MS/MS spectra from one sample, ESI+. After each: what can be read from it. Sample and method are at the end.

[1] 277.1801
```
- 277.1796=102 C17H25O3+ (precursor)
- 231.1747=72 C16H23O+
- 203.1799=54 C15H23+
- 171.1381=280 C10H19O2+
- 147.1171=69 C11H15+
- 138.0633=81
- 137.0601=999 C8H9O2+
- 135.1171=59 C10H15+
- 121.1015=57 C9H13+
- 111.0442=103 C6H7O2+
- 109.1014=54 C8H13+
- 95.0855=69 C7H11+
- 93.0701=69 C7H9+
- 81.0701=127 C6H9+
```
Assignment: Ion formula C17H25O3+; adduct and structure open. Retention 263 s.

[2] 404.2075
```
- 147.0656=83 C6H11O4+
- 133.1016=44 C10H13+
- 129.0548=69 C6H9O3+
- 121.1015=49 C9H13+
- 121.0651=419 C8H9O+
- 111.0443=59 C6H7O2+
- 109.1015=60 C8H13+
- 107.0857=46 C8H11+
- 106.0735=77
- 105.0701=999 C8H9+
- 95.0858=47 C7H11+
- 93.0700=90 C7H9+
- 81.0700=83 C6H9+
- 69.0339=109 C4H5O+
```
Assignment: Likely formula C22H26O6 ([M+NH4]+, ion C22H30NO6+). Retention 268 s.
Candidates for C22H26O6 [M+NH4]+, with the chance of each: Cc1ccc(C2OC3COC(c4ccc(C)cc4)OC3C(C(O)CO)O2)cc1, p=47%; Cc1ccc(C2OCC(C(O)C(O)C3COC(c4ccc(C)cc4)O3)O2)cc1, p=9%; Cc1ccccc1C1OC2COC(c3ccccc3C)OC2C(C(O)CO)O1, p=4%; Cc1ccc(C2OCC(C3OC(c4ccc(C)cc4)OC3C(O)CO)O2)cc1, p=3%; not listed, p=37%

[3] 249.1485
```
- 249.1487=61 C15H21O3+ (precursor)
- 203.1436=50 C14H19O+
- 185.1329=68 C14H17+
- 175.1484=45 C13H19+
- 151.0755=49 C9H11O2+
- 138.0634=76
- 137.0601=999 C8H9O2+
- 119.0859=48 C9H11+
- 111.0442=90 C6H7O2+
- 109.0651=57 C7H9O+
- 107.0857=146 C8H11+
- 89.0235=48 C3H5O3+
- 81.0701=113 C6H9+
- 79.0545=55 C6H7+
```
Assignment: Ion formula C15H21O3+; adduct and structure open. Retention 269 s.

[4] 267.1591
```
- 267.1591=318 C15H23O4+ (precursor)
- 250.1517=68
- 249.1486=348 C15H21O3+
- 221.1538=62 C14H21O2+
- 213.1276=78 C15H17O+
- 203.1432=98 C14H19O+
- 185.1328=101 C14H17+
- 138.0635=87
- 137.0600=999 C8H9O2+
- 125.0600=64 C7H9O2+
- 119.0857=68 C9H11+
- 111.0443=109 C6H7O2+
- 107.0857=144 C8H11+
- 81.0701=100 C6H9+
```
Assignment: Ion formula C15H23O4+; adduct and structure open. Retention 269 s.

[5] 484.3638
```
- 431.3146=334 C27H43O4+
- 414.3075=378
- 413.3050=999 C27H41O3+
- 162.1124=531 C7H16NO3+
- 161.1325=248 C12H17+
- 159.1169=257 C12H15+
- 145.1015=253 C11H13+
- 135.1171=263 C10H15+
- 133.1014=337 C10H13+
- 107.0857=232 C8H11+
- 95.0856=421 C7H11+
- 93.0700=280 C7H9+
- 81.0700=555 C6H9+
- 67.0546=288 C5H7+
```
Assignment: Ion formula C27H50NO6+; adduct and structure open. Likely class: Steroids and steroid derivatives. Retention 273 s.

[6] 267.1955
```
- 267.1961=609 C16H27O3+ (precursor)
- 249.1850=999 C16H25O2+
- 226.2532=263
- 137.0599=312 C8H9O2+
- 123.0807=324 C8H11O+
- 121.1013=318 C9H13+
- 109.1014=244 C8H13+
- 107.0857=254 C8H11+
- 97.1013=240 C7H13+
- 95.0856=487 C7H11+
- 83.0856=374 C6H11+
- 81.0701=348 C6H9+
- 69.0702=334 C5H9+
- 57.0704=238 C4H9+
```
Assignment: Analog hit: b-Caryophyllene oxide | C=C1CCC2OC2(C)CCC2C1CC2(C)C | [M+H]+ | delta +46.0055 | +CH2O2. Likely C16H26O3, observed as [M+H]+. The formula is firmer than the structure. Retention 273 s.

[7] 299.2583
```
- 263.2371=410 C18H31O+
- 245.2267=446 C18H29+
- 147.1172=321 C11H15+
- 133.1016=315 C10H13+
- 121.1014=278 C9H13+
- 111.1170=540 C8H15+
- 109.1014=386 C8H13+
- 97.1013=983 C7H13+
- 95.0856=541 C7H11+
- 83.0857=970 C6H11+
- 81.0701=608 C6H9+
- 69.0703=999 C5H9+
- 57.0704=323 C4H9+
- 55.0548=346 C4H7+
```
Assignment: Ion formula C18H35O3+; adduct and structure open. Retention 278 s.

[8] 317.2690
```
- 263.2371=564 C18H31O+
- 245.2265=609 C18H29+
- 149.1326=226 C11H17+
- 147.1171=249 C11H15+
- 133.1015=297 C10H13+
- 111.1170=470 C8H15+
- 109.1014=349 C8H13+
- 97.1013=999 C7H13+
- 95.0856=525 C7H11+
- 83.0857=964 C6H11+
- 81.0701=496 C6H9+
- 69.0702=717 C5H9+
- 57.0704=287 C4H9+
- 55.0548=305 C4H7+
```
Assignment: Likely formula C18H36O4 ([M+H]+, ion C18H37O4+). Likely class: Fatty Acyls. Retention 278 s.

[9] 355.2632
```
- 355.2634=724 C24H35O2+ (precursor)
- 337.2528=127 C24H33O+
- 310.2612=262
- 309.2579=999 C23H33+
- 245.1537=75 C16H21O2+
- 213.1641=79 C16H21+
- 199.1486=100 C15H19+
- 149.1327=244 C11H17+
- 147.1171=83 C11H15+
- 145.1015=612 C11H13+
- 109.1014=74 C8H13+
- 107.0857=72 C8H11+
- 95.0856=72 C7H11+
- 81.0701=86 C6H9+
```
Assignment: Ion formula C24H35O2+; adduct and structure open. Likely class: Steroids and steroid derivatives. Retention 281 s.

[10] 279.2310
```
- 279.2318=686 C18H31O2+ (precursor)
- 147.1171=219 C11H15+
- 135.1171=231 C10H15+
- 123.1171=233 C9H15+
- 121.1014=273 C9H13+
- 109.1014=459 C8H13+
- 107.0857=234 C8H11+
- 95.0856=787 C7H11+
- 93.0700=181 C7H9+
- 91.8913=234
- 81.0701=999 C6H9+
- 69.0703=186 C5H9+
- 67.0546=673 C5H7+
- 57.0704=215 C4H9+
```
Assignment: Ion formula C18H31O2+; adduct and structure open. Likely class: Fatty Acyls. Retention 282 s.

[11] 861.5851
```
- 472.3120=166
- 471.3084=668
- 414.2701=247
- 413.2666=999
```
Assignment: Unknown. Retention 284 s.

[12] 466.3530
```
- 413.3051=476 C27H41O3+
- 396.2980=321
- 395.2946=999 C27H39O2+
- 377.2848=319 C27H37O+
- 313.2163=310
- 287.2009=238
- 251.1792=157 C19H23+
- 169.1015=163 C13H13+
- 159.1172=135 C12H15+
- 145.1015=323 C11H13+
- 133.1016=139 C10H13+
- 109.1013=139 C8H13+
- 95.0856=157 C7H11+
- 81.0701=149 C6H9+
```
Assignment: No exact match. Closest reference: trihydroxycholestanoic acid, CC(CCCC(C)C1CCC2C3C(O)CC4CC(O)CCC4(C)C3CC(O)C12C)C(=O)O ([M+NH4]+ 468.3684), shifted by -2.0157 (-H2). Likely C27H44O5, observed as [M+NH4]+. Treat the relationship as a lead only. Retention 286 s.

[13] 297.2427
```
- 280.2356=244
- 279.2321=999 C18H31O2+
- 261.2216=387 C18H29O+
- 147.1171=407 C11H15+
- 135.1172=308 C10H15+
- 109.1014=503 C8H13+
- 107.0857=243 C8H11+
- 99.0806=503 C6H11O+
- 95.0856=856 C7H11+
- 93.0700=237 C7H9+
- 81.0701=879 C6H9+
- 71.0859=531 C5H11+
- 69.0702=251 C5H9+
- 67.0546=513 C5H7+
```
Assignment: Ion formula C18H33O3+; adduct and structure open. Retention 287 s.

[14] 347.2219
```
- 347.2212=184 C21H31O4+ (precursor)
- 329.2119=144 C21H29O3+
- 311.2012=135 C21H27O2+
- 217.1228=107 C14H17O2+
- 203.1071=420 C13H15O2+
- 191.1069=201 C12H15O2+
- 177.1277=135 C12H17O+
- 177.0913=110 C11H13O2+
- 165.0913=999 C10H13O2+
- 151.0755=340 C9H11O2+
- 149.0964=114 C10H13O+
- 95.0857=141 C7H11+
- 93.0700=115 C7H9+
- 81.0701=108 C6H9+
```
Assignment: Likely formula C21H30O4 ([M+H]+, ion C21H31O4+). Retention 287 s.
Candidates for C21H30O4 [M+H]+, with the chance of each: Cc1c(C)c2c(c(C)c1O)C=CC(C)(CCCC(C)CCC(=O)O)O2 (in silico), p=13%; not listed, p=87%

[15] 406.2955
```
- 390.2721=56
- 389.2688=199 C24H37O4+
- 372.2615=299
- 371.2582=999 C24H35O3+
- 354.2509=49
- 353.2477=185 C24H33O2+
- 335.2371=87 C24H31O+
- 326.2560=197
- 325.2527=666 C23H33O+
- 307.2421=82 C23H31+
- 213.1641=50 C16H21+
- 161.1326=48 C12H17+
- 147.1171=311 C11H15+
- 145.1015=117 C11H13+
```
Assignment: Likely formula C24H36O4 ([M+NH4]+, ion C24H40NO4+). Likely class: Steroids and steroid derivatives. Retention 287 s.
Candidates for C24H36O4 [M+NH4]+, with the chance of each: 3,12-Diketocholanic acid, CC(CCC(=O)O)C1CCC2C3CCC4CC(=O)CCC4(C)C3CC(=O)C12C, p=45%; 3,7-Diketocholanic acid, CC(CCC(=O)O)C1CCC2C3C(=O)CC4CC(=O)CCC4(C)C3CCC12C, p=7%; not listed, p=48%

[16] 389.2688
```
- 373.2737=162
- 372.2622=141
- 371.2584=492 C24H35O3+
- 355.2635=397
- 353.2478=278 C24H33O2+
- 326.2563=249
- 325.2528=999 C23H33O+
- 309.2580=529 C23H33+
- 213.1640=167 C16H21+
- 199.1487=157 C15H19+
- 149.0235=447 C8H5O3+
- 147.1171=595 C11H15+
- 145.1015=496 C11H13+
- 109.1014=117 C8H13+
```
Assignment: Ion formula C24H37O4+; adduct and structure open. Likely class: Steroids and steroid derivatives. Retention 288 s.

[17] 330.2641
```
- 277.2164=657 C18H29O2+
- 173.1176=437 C9H17O3+
- 149.0600=414 C9H9O2+
- 139.1121=487 C9H15O+
- 135.1171=380 C10H15+
- 121.1014=418 C9H13+
- 109.1014=752 C8H13+
- 107.0857=385 C8H11+
- 95.0856=714 C7H11+
- 93.0700=619 C7H9+
- 81.0701=999 C6H9+
- 79.0545=387 C6H7+
- 69.0702=380 C5H9+
- 67.0546=748 C5H7+
```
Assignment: Likely formula C18H32O4 ([M+NH4]+, ion C18H36NO4+). Retention 291 s.

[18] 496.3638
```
- 191.1071=999 C12H15O2+
- 165.0913=282 C10H13O2+
- 161.1326=246 C12H17+
- 151.0755=372 C9H11O2+
- 149.0965=374 C10H13O+
- 121.1015=323 C9H13+
- 119.0857=309 C9H11+
- 109.1013=346 C8H13+
- 107.0856=291 C8H11+
- 99.0806=266 C6H11O+
- 95.0856=698 C7H11+
- 93.0700=390 C7H9+
- 81.0701=699 C6H9+
- 67.0546=281 C5H7+
```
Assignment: Ion formula C28H50NO6+; adduct and structure open. Retention 297 s.

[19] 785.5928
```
- 358.2824=266
- 357.2791=999 C24H37O2+
- 339.2684=142 C24H35O+
- 321.2578=58 C24H33+
- 243.2109=52 C18H27+
- 221.1538=61 C14H21O2+
- 215.1797=89 C16H23+
- 195.1384=61 C12H19O2+
- 175.1484=50 C13H19+
- 161.1326=50 C12H17+
- 149.1327=49 C11H17+
- 135.1171=78 C10H15+
- 95.0856=51 C7H11+
- 81.0701=58 C6H9+
```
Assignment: Ion formula C48H81O8+; adduct and structure open. Likely class: Steroids and steroid derivatives. Retention 298 s.
Candidates for C24H40O4 [2M+H]+, with the chance of each: Deoxycholic acid, CC(CCC(=O)O)C1CCC2C3CCC4CC(O)CCC4(C)C3CC(O)C12C, p=30%; ChenoDeoxyCholic acid, CC(CCC(=O)O)C1CCC2C3C(O)CC4CC(O)CCC4(C)C3CCC12C, p=14%; Hyodeoxycholic acid, CC(CCC(=O)O)C1CCC2C3CC(O)C4CC(O)CCC4(C)C3CCC12C, p=7%; 1beta,3alpha-Dihydroxy-5beta-cholan-24-oic Acid, CC(CCC(=O)O)C1CCC2C3CCC4CC(O)CC(O)C4(C)C3CCC12C, p=4%; CC(CCC(=O)O)C1CCC2C3CCC4CC(O)CCC4(C)C3C(O)CC12C, p=4%; not listed, p=41%

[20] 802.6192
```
- 410.3265=53 C24H44NO4+
- 375.2894=71 C24H39O3+
- 358.2824=275
- 357.2790=999 C24H37O2+
- 339.2685=138 C24H35O+
- 321.2576=42 C24H33+
- 229.1952=41 C17H25+
- 215.1797=61 C16H23+
- 195.1385=52 C12H19O2+
- 135.1172=52 C10H15+
```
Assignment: Ion formula C48H84NO8+; adduct and structure open. This ion alone may not settle the call. Retention 299 s.

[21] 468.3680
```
- 416.3243=130
- 415.3208=354 C27H43O3+
- 398.3138=318
- 397.3103=999 C27H41O2+
- 379.2996=54 C27H39O+
- 241.1953=54 C18H25+
- 227.1795=54 C17H23+
- 213.1641=82 C16H21+
- 159.1170=94 C12H15+
- 147.1171=60 C11H15+
- 145.1014=114 C11H13+
- 97.1013=50 C7H13+
- 95.0856=61 C7H11+
- 81.0701=67 C6H9+
```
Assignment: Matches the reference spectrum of trihydroxycholestanoic acid. Formula C27H46O5, ion [M+NH4]+, structure CC(CCCC(C)C1CCC2C3C(O)CC4CC(O)CCC4(C)C3CC(O)C12C)C(=O)O. Compound class: Lipids and lipid-like molecules > Steroids and steroid derivatives. Retention 300 s.

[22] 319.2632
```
- 147.1173=275 C11H15+
- 145.1015=279 C11H13+
- 133.1016=263 C10H13+
- 123.1172=282 C9H15+
- 121.1013=387 C9H13+
- 113.0599=536 C6H9O2+
- 109.1014=519 C8H13+
- 107.0857=294 C8H11+
- 95.0856=999 C7H11+
- 93.0699=460 C7H9+
- 81.0701=974 C6H9+
- 81.0338=250 C5H5O+
- 79.0544=284 C6H7+
- 67.0546=818 C5H7+
```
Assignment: Ion formula C21H35O2+; adduct and structure open. Retention 301 s.

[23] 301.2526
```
- 301.2517=295 C21H33O+ (precursor)
- 283.2827=302
- 282.2792=604
- 267.1952=475
- 123.1170=277 C9H15+
- 121.1014=379 C9H13+
- 109.1015=581 C8H13+
- 95.0857=886 C7H11+
- 93.0700=314 C7H9+
- 88.0757=311
- 81.0701=999 C6H9+
- 81.0338=268 C5H5O+
- 67.0546=472 C5H7+
- 57.0703=304 C4H9+
```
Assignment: Ion formula C21H33O+; adduct and structure open. Retention 302 s.

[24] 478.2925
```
- 338.2780=129
- 337.2737=655 C21H37O3+
- 306.2784=111 C20H36NO+
- 205.1226=96 C13H17O2+
- 165.0912=999 C10H13O2+
- 119.0856=73 C9H11+
- 109.1012=113 C8H13+
- 107.0857=74 C8H11+
- 99.0805=107 C6H11O+
- 95.0856=207 C7H11+
- 93.0699=97 C7H9+
- 81.0701=295 C6H9+
- 69.0702=114 C5H9+
- 67.0546=125 C5H7+
```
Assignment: Lipid: LPE 18:2 (C23H44NO7P, [M+H]+). The chain is known only by its carbons and double bonds. Retention 303 s.

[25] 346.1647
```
- 163.0755=182 C10H11O2+
- 150.0634=112
- 149.0600=999 C9H9O2+
- 105.0337=83 C7H5O+
- 90.9767=53
```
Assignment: Likely formula C19H20O5 ([M+NH4]+, ion C19H24NO5+). Retention 305 s.
Candidates for C19H20O5 [M+NH4]+, with the chance of each: 3-(2-benzoyloxyethoxy)propyl benzoate, O=C(OCCCOCCOC(=O)c1ccccc1)c1ccccc1, p=29%; 2-(2-benzoyloxypropoxy)ethyl benzoate, CC(COCCOC(=O)c1ccccc1)OC(=O)c1ccccc1, p=20%; 2-(1-benzoyloxypropan-2-yloxy)ethyl benzoate, CC(COC(=O)c1ccccc1)OCCOC(=O)c1ccccc1, p=6%; not listed, p=45%

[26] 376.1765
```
- 337.1047=270
- 150.0633=91
- 149.0599=999 C9H9O2+ (piece *CCOC(=O)c1ccccc1)
- 105.0336=57 C7H5O+ benzoyl
```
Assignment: C20H22O6, seen as [M+NH4]+; assigned to Triethylene glycol dibenzoate, O=C(OCCOCCOCCOC(=O)c1ccccc1)c1ccccc1. Likely class: Benzene and substituted derivatives. Retention 305 s.
Candidates for C20H22O6 [M+NH4]+, with the chance of each: Triethylene glycol dibenzoate, O=C(OCCOCCOCCOC(=O)c1ccccc1)c1ccccc1, p=90%; not listed, p=10%

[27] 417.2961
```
- 399.2861=165 C21H39N2O5+
- 312.2530=294 C18H34NO3+
- 284.2583=252 C17H34NO2+
- 266.2478=183 C17H32NO+
- 166.0946=77
- 165.0912=501 C10H13O2+
- 145.0610=999 C5H9N2O3+
- 119.0858=78 C9H11+
- 116.0345=117 C4H6NO3+
- 106.0501=544 C3H8NO3+
- 90.9767=86
- 81.0701=134 C6H9+
- 69.0703=90 C5H9+
- 60.0449=191 C2H6NO+
```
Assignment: Likely formula C21H40N2O6 ([M+H]+, ion C21H41N2O6+). Likely class: Carboxylic acids and derivatives. Retention 308 s.
Candidates for C21H40N2O6 [M+H]+, with the chance of each: CCCCCCCCCCCCCC(O)CC(=O)NCC(=O)NC(CO)C(=O)O (in silico), p=15%; CC(C)CCCCCCCCCCC(O)CC(=O)NCC(=O)NC(CO)C(=O)O (in silico), p=6%; not listed, p=79%

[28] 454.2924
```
- 314.2766=247
- 313.2737=999 C19H37O3+
- 175.1232=151
- 133.0864=112 C6H13O3+
- 109.1014=140 C8H13+
- 97.1013=109 C7H13+
- 95.0857=240 C7H11+
- 89.0599=177 C4H9O2+
- 85.1013=115 C6H13+
- 83.0858=154 C6H11+
- 81.0701=260 C6H9+
- 71.0858=137 C5H11+
- 69.0702=128 C5H9+
- 57.0704=163 C4H9+
```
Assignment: LPE 16:0, C21H44NO7P, [M+H]+; lysophosphatidylethanolamine by its class-specific fragments. Retention 313 s.

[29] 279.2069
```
- 220.1778=151
- 219.1746=999 C15H23O+
- 163.1118=95 C11H15O+
- 95.0857=67 C7H11+
- 81.0701=45 C6H9+
```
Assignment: Likely formula C16H26N2O2 ([M+H]+, ion C16H27N2O2+). Likely class: Benzene and substituted derivatives. Retention 314 s.
Candidates for C16H26N2O2 [M+H]+, with the chance of each: (3,5-ditert-butyl-4-hydroxyphenyl)methylurea, CC(C)(C)c1cc(CNC(N)=O)cc(C(C)(C)C)c1O, p=30%; CN(Cc1cc(C(C)(C)C)c(O)c(C(C)(C)C)c1)N=O (in silico), p=9%; not listed, p=61%

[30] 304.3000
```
- 304.3000=999 C21H38N+ (precursor)
- 213.2411=36
- 212.2376=234 C14H30N+
- 92.0576=32
- 91.0543=477 C7H7+
- 90.9767=55
- 58.0656=152 C3H8N+
```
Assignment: [M]+ of C21H38N: Benzododecinium, CCCCCCCCCCCC[N+](C)(C)Cc1ccccc1, or an isomer much like it. Likely class: Benzene and substituted derivatives. Retention 316 s.
Candidates for C21H38N [M]+, with the chance of each: Benzododecinium, CCCCCCCCCCCC[N+](C)(C)Cc1ccccc1, p=96%; not listed, p=4%

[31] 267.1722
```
- 248.2012=90
- 226.2529=69
- 158.9641=45
- 155.0469=57 C4H12O4P+
- 135.1171=41 C10H15+
- 123.0808=57 C8H11O+
- 111.1170=49 C8H15+
- 98.9843=999 H4O4P+
- 90.9767=54
- 83.0857=134 C6H11+
- 69.0702=101 C5H9+
- 57.0704=114 C4H9+
- 55.0548=73 C4H7+
```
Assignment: Likely formula C12H27O4P ([M+H]+, ion C12H28O4P+). Likely class: Organic phosphoric acids and derivatives. Retention 319 s.
Candidates for C12H27O4P [M+H]+, with the chance of each: Tributyl phosphate, CCCCOP(=O)(OCCCC)OCCCC, p=30%; Triisobutyl phosphate, CC(C)COP(=O)(OCC(C)C)OCC(C)C, p=6%; butyl octyl hydrogen phosphate, CCCCCCCCOP(=O)(O)OCCCC, p=5%; not listed, p=59%

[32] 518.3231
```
- 459.2483=140 C21H41NaO7P+
- 313.2739=56 C19H37O3+
- 184.0738=289
- 146.9820=110 C2H5NaO4P+
- 104.1071=999 C5H14NO+
- 86.0966=155 C5H12N+
```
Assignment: [M+Na]+ of LPC 16:0, C24H50NO7P; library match, given at the level the spectrum supports. The spectrum gives chain length, not branching or attachment site. (lysophosphatidylcholine). Retention 320 s.

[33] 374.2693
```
- 374.2693=999 C23H36NO3+ (precursor)
- 333.2521=126
- 317.2067=240
- 301.1804=249 C19H25O3+
- 163.0755=276 C10H11O2+
- 149.0963=171 C10H13O+
- 149.0600=277 C9H9O2+
- 124.0478=148
- 123.0443=932 C7H7O2+
- 121.1015=143 C9H13+
- 109.1014=127 C8H13+
- 95.0856=145 C7H11+
- 90.9767=158
- 81.0700=189 C6H9+
```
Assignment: Ion formula C23H36NO3+; adduct and structure open. Retention 321 s.

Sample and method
Sample origin: Homo sapiens
Mass spectrometer: Q Exactive
Study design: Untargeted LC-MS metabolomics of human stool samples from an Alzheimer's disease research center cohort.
Material: stool
Study: U19 Stanford ADRC Samples
Keywords: metabolomics, stool samples
Repository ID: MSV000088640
